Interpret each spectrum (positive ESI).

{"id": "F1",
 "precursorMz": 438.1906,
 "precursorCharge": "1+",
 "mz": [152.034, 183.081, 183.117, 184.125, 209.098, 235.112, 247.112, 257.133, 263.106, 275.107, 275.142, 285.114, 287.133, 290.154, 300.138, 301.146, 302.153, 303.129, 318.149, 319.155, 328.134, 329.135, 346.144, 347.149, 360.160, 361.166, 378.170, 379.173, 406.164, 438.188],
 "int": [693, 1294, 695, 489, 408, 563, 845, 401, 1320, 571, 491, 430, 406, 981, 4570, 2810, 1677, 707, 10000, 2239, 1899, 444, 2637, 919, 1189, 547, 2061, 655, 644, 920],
 "annotation": ["C7H6NO3+", "C13H11O+", "C14H15+", "", "C15H13O+", "C17H15O+", "C18H15O+", "C20H17+", "", "C19H15O2+", "", "C17H17O4+", "", "", "C21H18NO+", "C18H21O4+", "C18H22O4+•", "", "C21H20NO2+", "", "C22H18NO2+", "", "C22H20NO3+ loss of C3H8O3", "", "C23H22NO3+ loss of C2H6O3", "C20H25O6+ loss of C5H3N", "C23H24NO4+ loss of C2H4O2", "", "", "precursor"]}
Call: Ion C25H28NO6+, likely [M+H]+ of C25H27NO6; structure open. Estimated probability 0.93. tR 10.4 min.

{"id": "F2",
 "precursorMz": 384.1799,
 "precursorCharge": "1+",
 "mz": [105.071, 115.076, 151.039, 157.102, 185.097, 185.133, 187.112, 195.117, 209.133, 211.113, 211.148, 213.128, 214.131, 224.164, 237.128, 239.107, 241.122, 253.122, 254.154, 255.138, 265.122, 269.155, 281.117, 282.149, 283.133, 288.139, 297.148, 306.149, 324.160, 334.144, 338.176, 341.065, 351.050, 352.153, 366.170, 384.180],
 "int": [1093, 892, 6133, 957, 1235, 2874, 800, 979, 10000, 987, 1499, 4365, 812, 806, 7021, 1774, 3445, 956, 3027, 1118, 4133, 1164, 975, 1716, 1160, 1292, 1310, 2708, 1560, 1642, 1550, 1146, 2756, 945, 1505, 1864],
 "annotation": ["C8H9+", "C6H11O2+", "C8H7O3+", "C12H13+", "C13H13O+", "C14H17+", "C13H15O+", "C15H15+", "C16H17+", "C15H15O+", "C16H19+", "C15H17O+", "", "", "C17H17O+", "C16H15O2+", "C16H17O2+", "C17H17O2+", "C17H20NO+", "", "C18H17O2+", "C18H21O2+", "", "C18H20NO2+", "C18H19O3+", "C20H18NO+ loss of C2H8O4", "", "C20H20NO2+ loss of C2H6O3", "C20H22NO3+ loss of C2H4O2", "C21H20NO3+ loss of CH6O2", "C21H24NO3+ loss of CH2O2", "", "", "", "C22H24NO4+ loss of H2O", "precursor"]}
Call: The ion is C22H26NO5+. Estimated probability 1.00. tR 10.4 min.

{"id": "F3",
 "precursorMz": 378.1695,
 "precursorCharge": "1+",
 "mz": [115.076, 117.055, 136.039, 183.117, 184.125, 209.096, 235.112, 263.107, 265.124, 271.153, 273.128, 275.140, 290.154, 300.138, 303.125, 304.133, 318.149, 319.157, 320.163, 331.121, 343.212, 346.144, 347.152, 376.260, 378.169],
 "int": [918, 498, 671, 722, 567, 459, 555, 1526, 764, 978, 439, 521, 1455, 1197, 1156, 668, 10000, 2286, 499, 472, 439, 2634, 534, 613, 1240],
 "annotation": ["C6H11O2+", "C5H9O3+", "C7H6NO2+", "C14H15+", "", "C15H13O+", "C17H15O+", "C18H15O2+", "C18H17O2+", "", "C20H17O+", "", "", "C18H20O4+•", "C20H17NO2+•", "C20H18NO2+ loss of C3H6O2", "C21H20NO2+ loss of C2H4O2", "C21H21NO2+•", "", "", "", "C22H20NO3+ loss of CH4O", "", "", "precursor"]}
Call: Tentative composition C23H24NO4+. Estimated probability 0.82. tR 10.4 min.

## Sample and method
Organism or sample type: Fusarium fujikuroi
MS platform: Q Exactive
Treatment: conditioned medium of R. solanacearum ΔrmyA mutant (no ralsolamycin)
Medium: low-nitrogen ICI medium (6 mM NH4NO3)
Material: culture extract
Project: Fusarium
